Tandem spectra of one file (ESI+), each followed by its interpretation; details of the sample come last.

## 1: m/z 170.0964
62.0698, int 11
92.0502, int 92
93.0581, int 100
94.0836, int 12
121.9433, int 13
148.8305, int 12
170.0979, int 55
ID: Composition C12H12N+; not identified further. RT = 3.1 min

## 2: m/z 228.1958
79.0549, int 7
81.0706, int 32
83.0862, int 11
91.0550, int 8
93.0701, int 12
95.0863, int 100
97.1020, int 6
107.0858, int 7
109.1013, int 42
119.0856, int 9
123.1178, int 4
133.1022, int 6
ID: Fragments: 109.1013 C8H13+, 95.0863 C7H11+, 93.0701 C7H9+, 81.0706 C6H9+. Composition C13H26NO2+; not identified further. RT = 9.3 min

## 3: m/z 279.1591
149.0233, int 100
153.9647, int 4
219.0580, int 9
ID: C16H23O4+; most likely C16H22O4 as [M+H]+. No structure assigned. RT = 0.6 min.
Structure candidates for C16H22O4 [M+H]+, most likely first: Diisobutyl phthalate, CC(C)COC(=O)c1ccccc1C(=O)OCC(C)C, p=0.30 | Dibutyl phthalate, CCCCOC(=O)c1ccccc1C(=O)OCCCC, p=0.07 | Octyl hydrogen phthalate, CCCCCCCCOC(=O)c1ccccc1C(=O)O, p=0.06 | MEHP, CCCCC(CC)COC(=O)c1ccccc1C(=O)O, p=0.05 | something else, p=0.52

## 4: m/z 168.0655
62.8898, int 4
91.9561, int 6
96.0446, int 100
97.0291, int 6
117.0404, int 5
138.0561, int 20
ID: C8H10NO3+; most likely C8H9NO3 as [M+H]+. No structure assigned. RT = 0.8 min

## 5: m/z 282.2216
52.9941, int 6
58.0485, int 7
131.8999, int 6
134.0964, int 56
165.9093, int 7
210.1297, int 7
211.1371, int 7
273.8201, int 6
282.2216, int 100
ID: Fragment formulas: 210.1297 C15H16N+, 134.0964 C9H12N+. Composition C20H28N+; not identified further. RT = 6.5 min.
Structure candidates for C20H27N [M+H]+, most likely first: N-phenyl-4-(2,4,4-trimethylpentan-2-yl)aniline, CC(C)(C)CC(C)(C)c1ccc(Nc2ccccc2)cc1, p=0.17 | something else, p=0.83

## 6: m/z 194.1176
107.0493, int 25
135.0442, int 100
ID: Assigned ions: 135.0442 C8H7O2+, 107.0493 C7H7O+. Composition C11H16NO2+; not identified further. RT = 4.0 min

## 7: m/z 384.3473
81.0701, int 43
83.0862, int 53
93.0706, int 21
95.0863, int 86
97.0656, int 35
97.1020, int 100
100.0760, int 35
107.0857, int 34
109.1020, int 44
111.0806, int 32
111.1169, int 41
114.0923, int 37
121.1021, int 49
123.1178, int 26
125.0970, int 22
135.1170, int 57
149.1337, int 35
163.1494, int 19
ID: Assigned ions: 135.1170 C10H15+, 97.1020 C7H13+, 95.0863 C7H11+. C23H46NO3+; most likely C23H45NO3 as [M+H]+. No structure assigned. Likely class: Fatty Acyls. RT = 10.7 min.
Structure candidates for C23H45NO3 [M+H]+, most likely first: 23-amino-23-oxotricosanoic acid, NC(=O)CCCCCCCCCCCCCCCCCCCCCC(=O)O, p=0.13 | something else, p=0.87

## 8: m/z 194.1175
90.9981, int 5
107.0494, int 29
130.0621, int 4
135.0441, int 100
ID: Composition C11H16NO2+; not identified further. RT = 3.6 min

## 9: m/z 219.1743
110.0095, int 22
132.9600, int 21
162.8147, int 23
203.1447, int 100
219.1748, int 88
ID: Composition C15H23O+; not identified further. RT = 6.1 min

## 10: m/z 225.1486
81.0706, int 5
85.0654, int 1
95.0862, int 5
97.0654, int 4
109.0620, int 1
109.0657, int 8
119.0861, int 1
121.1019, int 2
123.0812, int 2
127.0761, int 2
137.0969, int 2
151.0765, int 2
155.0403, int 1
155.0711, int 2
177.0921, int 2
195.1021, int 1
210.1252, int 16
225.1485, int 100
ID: C13H21O3+; most likely C13H20O3 as [M+H]+. No structure assigned. RT = 9.5 min

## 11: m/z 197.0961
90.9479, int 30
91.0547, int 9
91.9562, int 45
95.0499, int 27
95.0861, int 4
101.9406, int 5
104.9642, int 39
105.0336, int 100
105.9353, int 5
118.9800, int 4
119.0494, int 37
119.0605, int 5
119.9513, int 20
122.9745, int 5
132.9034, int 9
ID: C14H13O+; most likely C14H12O as [M+H]+. No structure assigned. RT = 9.8 min.
Structure candidates for C14H12O [M+H]+, most likely first: 4-Methylbenzophenone, Cc1ccc(C(=O)c2ccccc2)cc1, p=0.07 | (3-methylphenyl)-phenylmethanone, Cc1cccc(C(=O)c2ccccc2)c1, p=0.03 | something else, p=0.90

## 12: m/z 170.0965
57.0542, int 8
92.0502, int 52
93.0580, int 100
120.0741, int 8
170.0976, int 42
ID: Composition C12H12N+; not identified further. RT = 1.0 min

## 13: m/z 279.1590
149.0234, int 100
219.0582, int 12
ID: C16H23O4+; most likely C16H22O4 as [M+H]+. No structure assigned. RT = 1.5 min.
Structure candidates for C16H22O4 [M+H]+, most likely first: Diisobutyl phthalate, CC(C)COC(=O)c1ccccc1C(=O)OCC(C)C, p=0.30 | Dibutyl phthalate, CCCCOC(=O)c1ccccc1C(=O)OCCCC, p=0.06 | Octyl hydrogen phthalate, CCCCCCCCOC(=O)c1ccccc1C(=O)O, p=0.05 | something else, p=0.59

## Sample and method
Instrument: Thermo Fusion
Material: metabolite standards
Run type: standard
Dataset: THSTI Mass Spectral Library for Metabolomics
